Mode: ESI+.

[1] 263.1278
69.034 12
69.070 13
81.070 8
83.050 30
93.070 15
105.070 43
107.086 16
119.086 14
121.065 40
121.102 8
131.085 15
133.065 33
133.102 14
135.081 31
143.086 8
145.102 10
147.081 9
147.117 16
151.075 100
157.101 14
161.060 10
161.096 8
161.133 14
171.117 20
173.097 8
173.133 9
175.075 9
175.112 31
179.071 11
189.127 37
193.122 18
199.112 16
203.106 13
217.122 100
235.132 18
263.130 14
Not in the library, but it fragments like 7alpha-Hydroxydehydrocostus lactone (C=C1CCC2(O)C(=C)C(=O)OC2C2C(=C)CCC12) offset by +15.9949 = +O. (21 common, 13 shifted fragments) That gives C15H18O4 ([M+H]+). Treat the relationship as a lead only. RT 337 s.
Assigned peaks: 263.130: precursor; 217.122: C14H17O2+ (CH2O2 lost); 203.106: C13H15O2+ (C2H4O2 lost); 199.112: C14H15O+ (CH2O2 + H2O lost); 193.122: C12H17O2+ (C3H2O2 lost); 189.127: C13H17O+ (C2H2O3 lost); 175.112: C12H15O+ (C3H4O3 lost); 175.075: C11H11O2+ (C4H8O2 lost); 173.133: C13H17+ (C2H2O4 lost); 173.097: C12H13O+ (C3H6O3 lost); 161.096: C11H13O+ (C4H6O3 lost); 157.101: C12H13+ (C3H6O4 lost); 151.075: C9H11O2+ (C6H8O2 lost); 147.117: C11H15+ (C4H4O4 lost); 147.081: C10H11O+ (C5H8O3 lost); 145.102: C11H13+ (C4H6O4 lost); 143.086: C11H11+ (C4H8O4 lost); 135.081: C9H11O+ (C6H8O3 lost); 133.102: C10H13+ (C5H6O4 lost); 133.065: C9H9O+ (C6H10O3 lost); 131.085: C10H11+ (C5H8O4 lost); 121.102: C9H13+ (C6H6O4 lost); 121.065: C8H9O+ (C7H10O3 lost); 119.086: C9H11+ (C6H8O4 lost); 107.086: C8H11+ (C7H8O4 lost); 105.070: C8H9+ (C7H10O4 lost); 93.070: C7H9+ (C8H10O4 lost); 83.050: C5H7O+ (C10H12O3 lost); 81.070: C6H9+ (C9H10O4 lost); 69.070: C5H9+ (C10H10O4 lost); 69.034: C4H5O+ (C11H14O3 lost)

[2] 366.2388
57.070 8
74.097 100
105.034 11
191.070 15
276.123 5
Tentative composition C19H32N3O4+. Another ion of the same compound would help confirm this. (p = 0.75). RT 338 s.
Assigned peaks: 191.070: C11H11O3+ (C8H21N3O lost); 105.034: C7H5O+; 74.097: C4H12N+; 57.070: C4H9+

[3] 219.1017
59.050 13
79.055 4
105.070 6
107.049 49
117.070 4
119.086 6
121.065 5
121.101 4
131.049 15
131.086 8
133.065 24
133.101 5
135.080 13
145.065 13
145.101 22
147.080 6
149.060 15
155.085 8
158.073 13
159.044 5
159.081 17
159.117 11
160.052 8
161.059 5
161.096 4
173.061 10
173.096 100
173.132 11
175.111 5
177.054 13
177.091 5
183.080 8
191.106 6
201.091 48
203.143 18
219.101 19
The ion is C13H15O3+. (p = 1.00). RT 340 s.
Assigned peaks: 219.101: precursor; 201.091: C13H13O2+ (H2O lost); 177.091: C11H13O2+ (C2H2O lost); 177.054: C10H9O3+ (C3H6 lost); 173.096: C12H13O+ (CH2O2 lost); 173.061: C11H9O2+ (C2H6O lost); 161.096: C11H13O+ (C2H2O2 lost); 161.059: C10H9O2+ (C3H6O lost); 159.081: C11H11O+ (C2H4O2 lost); 159.044: C10H7O2+ (C3H8O lost); 158.073: C11H10O+•; 155.085: C12H11+ (CH2O2 + H2O lost); 149.060: C9H9O2+ (C4H6O lost); 147.080: C10H11O+ (C3H4O2 lost); 145.101: C11H13+ (C2H2O3 lost); 145.065: C10H9O+ (C3H6O2 lost); 135.080: C9H11O+ (C4H4O2 lost); 133.101: C10H13+ (C3H2O3 lost); 133.065: C9H9O+ (C4H6O2 lost); 131.086: C10H11+ (C3H4O3 lost); 131.049: C9H7O+ (C4H8O2 lost); 121.065: C8H9O+ (C5H6O2 lost); 119.086: C9H11+ (C4H4O3 lost); 117.070: C9H9+ (C4H6O3 lost); 107.049: C7H7O+ (C6H8O2 lost); 105.070: C8H9+ (C5H6O3 lost); 59.050: C3H7O+ (C10H8O2 lost)

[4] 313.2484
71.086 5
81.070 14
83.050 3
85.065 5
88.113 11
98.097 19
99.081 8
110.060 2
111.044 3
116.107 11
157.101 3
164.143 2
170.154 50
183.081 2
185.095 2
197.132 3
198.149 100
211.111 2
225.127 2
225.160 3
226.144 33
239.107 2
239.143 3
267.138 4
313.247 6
Ion C17H33N2O3+, likely [M+H]+ of C17H32N2O3; structure open. (p = 0.85). RT 342 s.
Assigned peaks: 313.247: precursor; 226.144: C12H20NO3+ (C5H13N lost); 198.149: C11H20NO2+ (C6H13NO lost); 170.154: C10H20NO+ (C7H13NO2 lost); 116.107: C6H14NO+ (C11H19NO2 lost); 99.081: C6H11O+; 98.097: C6H12N+; 88.113: C5H14N+; 85.065: C5H9O+; 81.070: C6H9+; 71.086: C5H11+
Structure candidates for C17H32N2O3 [M+H]+, most likely first: CCCCCNC(=O)CCCCC(=O)NCCCCCC=O (in silico), p=0.11; something else, p=0.89

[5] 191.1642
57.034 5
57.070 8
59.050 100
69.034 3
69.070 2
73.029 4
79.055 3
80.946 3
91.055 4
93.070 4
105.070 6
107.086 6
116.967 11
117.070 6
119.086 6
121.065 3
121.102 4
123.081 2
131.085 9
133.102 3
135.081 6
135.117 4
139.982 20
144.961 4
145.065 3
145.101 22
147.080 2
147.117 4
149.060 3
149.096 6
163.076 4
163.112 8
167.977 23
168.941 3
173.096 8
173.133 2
Ion C10H23O3+, likely [M+H]+ of C10H22O3; structure open. Likely class: Organooxygen compounds. (p = 0.92). RT 348 s.
Assigned peaks: 121.102: C9H13+ (CH10O3 lost); 107.086: C8H11+ (C2H12O3 lost); 93.070: C7H9+ (C3H14O3 lost); 73.029: C3H5O2+ (C7H18O lost); 59.050: C3H7O+ (C7H16O2 lost); 57.070: C4H9+ (C6H14O3 lost); 57.034: C3H5O+ (C7H18O2 lost)

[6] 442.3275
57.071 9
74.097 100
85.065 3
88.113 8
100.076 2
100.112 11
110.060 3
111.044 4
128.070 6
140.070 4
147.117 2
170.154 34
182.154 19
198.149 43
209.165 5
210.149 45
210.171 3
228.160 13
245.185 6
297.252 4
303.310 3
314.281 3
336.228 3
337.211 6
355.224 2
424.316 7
Ion C23H44N3O5+, likely [M+H]+ of C23H43N3O5; structure open. (p = 0.97). RT 348 s.
Assigned peaks: 228.160: C12H22NO3+; 210.149: C12H20NO2+; 209.165: C12H21N2O+; 198.149: C11H20NO2+; 182.154: C11H20NO+; 170.154: C10H20NO+; 128.070: C6H10NO2+; 100.112: C6H14N+; 88.113: C5H14N+; 74.097: C4H12N+; 57.071: C4H9+

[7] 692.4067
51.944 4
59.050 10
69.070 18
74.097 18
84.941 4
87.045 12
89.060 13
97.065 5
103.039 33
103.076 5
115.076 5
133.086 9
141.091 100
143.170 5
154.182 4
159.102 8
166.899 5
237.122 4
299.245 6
Formula only (level 4): ion C30H62NO16+; adduct uncertain. RT 349 s.
Assigned peaks: 159.102: C8H15O3+; 141.091: C8H13O2+; 133.086: C6H13O3+; 115.076: C6H11O2+; 103.076: C5H11O2+; 103.039: C4H7O3+; 97.065: C6H9O+; 89.060: C4H9O2+; 87.045: C4H7O2+; 69.070: C5H9+; 59.050: C3H7O+

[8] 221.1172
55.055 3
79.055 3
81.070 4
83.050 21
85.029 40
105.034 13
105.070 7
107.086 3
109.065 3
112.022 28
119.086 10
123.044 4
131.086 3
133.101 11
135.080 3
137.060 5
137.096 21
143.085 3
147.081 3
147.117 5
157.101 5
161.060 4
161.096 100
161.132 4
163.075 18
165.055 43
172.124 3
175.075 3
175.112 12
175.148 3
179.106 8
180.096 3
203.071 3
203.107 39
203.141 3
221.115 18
The ion is C13H17O3+. (p = 1.00). RT 350 s.
Assigned peaks: 221.115: precursor; 203.107: C13H15O2+ (H2O lost); 179.106: C11H15O2+ (C2H2O lost); 175.112: C12H15O+ (CH2O2 lost); 165.055: C9H9O3+ (C4H8 lost); 163.075: C10H11O2+ (C3H6O lost); 161.096: C11H13O+ (C2H4O2 lost); 161.060: C10H9O2+ (C3H8O lost); 147.117: C11H15+ (C2H2O3 lost); 137.096: C9H13O+ (C4H4O2 lost); 137.060: C8H9O2+ (C5H8O lost); 133.101: C10H13+ (C3H4O3 lost); 123.044: C7H7O2+ (C6H10O lost); 119.086: C9H11+ (C4H6O3 lost); 105.070: C8H9+ (C5H8O3 lost); 105.034: C7H5O+ (C6H12O2 lost); 85.029: C4H5O2+ (C9H12O lost); 83.050: C5H7O+ (C8H10O2 lost)

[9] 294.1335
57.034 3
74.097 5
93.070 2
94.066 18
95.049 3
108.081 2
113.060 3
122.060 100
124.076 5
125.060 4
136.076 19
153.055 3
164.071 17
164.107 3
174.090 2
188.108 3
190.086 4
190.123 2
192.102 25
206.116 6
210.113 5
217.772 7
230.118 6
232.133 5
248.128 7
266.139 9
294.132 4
The ion is C15H20NO5+. (p = 1.00). RT 354 s.
Assigned peaks: 294.132: precursor; 266.139: C14H20NO4+ (CO lost); 248.128: C14H18NO3+ (CH2O2 lost); 232.133: C14H18NO2+ (CH2O3 lost); 230.118: C14H16NO2+ (CH2O2 + H2O lost); 210.113: C11H16NO3+ (C4H4O2 lost); 192.102: C11H14NO2+ (C4H6O3 lost); 164.071: C9H10NO2+ (C6H10O3 lost); 136.076: C8H10NO+ (C7H10O4 lost); 124.076: C7H10NO+ (C8H10O4 lost); 122.060: C7H8NO+ (C8H12O4 lost); 94.066: C6H8N+; 74.097: C4H12N+

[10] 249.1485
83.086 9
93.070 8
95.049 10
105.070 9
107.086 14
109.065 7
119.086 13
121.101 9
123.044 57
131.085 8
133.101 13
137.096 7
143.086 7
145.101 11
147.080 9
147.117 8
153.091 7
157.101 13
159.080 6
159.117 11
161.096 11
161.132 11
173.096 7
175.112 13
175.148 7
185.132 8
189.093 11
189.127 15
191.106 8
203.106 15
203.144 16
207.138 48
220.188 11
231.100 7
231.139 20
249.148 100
Ion C15H21O3+, likely [M+H]+ of C15H20O3; structure open. (p = 0.84). RT 356 s.
Assigned peaks: 249.148: precursor; 231.139: C15H19O2+ (H2O lost); 207.138: C13H19O2+ (C2H2O lost); 203.144: C14H19O+ (CH2O2 lost); 191.106: C12H15O2+ (C3H6O lost); 189.127: C13H17O+ (C2H4O2 lost); 185.132: C14H17+ (CH2O2 + H2O lost); 175.148: C13H19+ (C2H2O3 lost); 175.112: C12H15O+ (C3H6O2 lost); 173.096: C12H13O+ (C3H8O2 lost); 161.132: C12H17+ (C3H4O3 lost); 161.096: C11H13O+ (C4H8O2 lost); 159.117: C12H15+ (C3H6O3 lost); 159.080: C11H11O+ (C4H10O2 lost); 157.101: C12H13+ (C3H8O3 lost); 153.091: C9H13O2+ (C6H8O lost); 147.117: C11H15+ (C4H6O3 lost); 147.080: C10H11O+ (C5H10O2 lost); 145.101: C11H13+ (C4H8O3 lost); 143.086: C11H11+ (C4H10O3 lost); 137.096: C9H13O+ (C6H8O2 lost); 133.101: C10H13+ (C5H8O3 lost); 131.085: C10H11+ (C5H10O3 lost); 123.044: C7H7O2+ (C8H14O lost); 121.101: C9H13+ (C6H8O3 lost); 119.086: C9H11+ (C6H10O3 lost); 109.065: C7H9O+ (C8H12O2 lost); 107.086: C8H11+ (C7H10O3 lost); 105.070: C8H9+ (C7H12O3 lost); 95.049: C6H7O+ (C9H14O2 lost); 93.070: C7H9+ (C8H12O3 lost); 83.086: C6H11+ (C9H10O3 lost)

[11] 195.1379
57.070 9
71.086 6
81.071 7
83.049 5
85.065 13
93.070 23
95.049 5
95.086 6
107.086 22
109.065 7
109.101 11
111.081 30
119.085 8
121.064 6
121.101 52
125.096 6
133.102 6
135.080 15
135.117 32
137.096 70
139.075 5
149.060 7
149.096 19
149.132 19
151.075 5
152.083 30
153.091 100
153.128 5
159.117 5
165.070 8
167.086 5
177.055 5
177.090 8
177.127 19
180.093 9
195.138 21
The ion is C12H19O2+. (p = 1.00). RT 357 s.
Assigned peaks: 195.138: precursor; 177.127: C12H17O+ (H2O lost); 159.117: C12H15+ (2 H2O lost); 153.128: C10H17O+ (C2H2O lost); 153.091: C9H13O2+ (C3H6 lost); 152.083: C9H12O2+•; 149.132: C11H17+ (CH2O2 lost); 149.096: C10H13O+ (C2H6O lost); 139.075: C8H11O2+ (C4H8 lost); 137.096: C9H13O+ (C3H6O lost); 135.117: C10H15+ (C2H4O2 lost); 135.080: C9H11O+ (C3H8O lost); 133.102: C10H13+ (C2H6O2 lost); 125.096: C8H13O+ (C4H6O lost); 121.101: C9H13+ (C3H6O2 lost); 121.064: C8H9O+ (C4H10O lost); 119.085: C9H11+ (C3H8O2 lost); 111.081: C7H11O+ (C5H8O lost); 109.101: C8H13+ (C4H6O2 lost); 109.065: C7H9O+ (C5H10O lost); 107.086: C8H11+ (C4H8O2 lost); 95.086: C7H11+ (C5H8O2 lost); 95.049: C6H7O+ (C6H12O lost); 93.070: C7H9+ (C5H10O2 lost); 85.065: C5H9O+ (C7H10O lost); 83.049: C5H7O+ (C7H12O lost); 81.071: C6H9+ (C6H10O2 lost); 71.086: C5H11+ (C7H8O2 lost); 57.070: C4H9+ (C8H10O2 lost)

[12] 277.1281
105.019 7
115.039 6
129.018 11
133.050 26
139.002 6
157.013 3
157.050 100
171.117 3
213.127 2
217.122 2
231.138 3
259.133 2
Level 2: Triethyl citrate | C12H20O7 | [M+H]+ | CCOC(=O)CC(O)(CC(=O)OCC)C(=O)OCC. (Organic acids and derivatives / Carboxylic acids and derivatives). RT 359 s.
Assigned peaks: 157.050: C7H9O4+ (C5H12O3 lost); 133.050: C5H9O4+ (C7H12O3 lost); 129.018: C5H5O4+ (C7H16O3 lost); 115.039: C5H7O3+ (C7H14O4 lost); 105.019: C3H5O4+ (C9H16O3 lost)

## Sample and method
Source given for the study: environmental samples
Instrument: Q Exactive
Study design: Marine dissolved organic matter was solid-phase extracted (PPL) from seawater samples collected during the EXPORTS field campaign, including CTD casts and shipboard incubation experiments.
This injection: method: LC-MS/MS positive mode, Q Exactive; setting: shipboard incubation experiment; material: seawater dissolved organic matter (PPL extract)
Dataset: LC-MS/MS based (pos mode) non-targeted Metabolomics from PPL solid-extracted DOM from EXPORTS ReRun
Tags: dom, EXPORTS, Marine Metabolomics
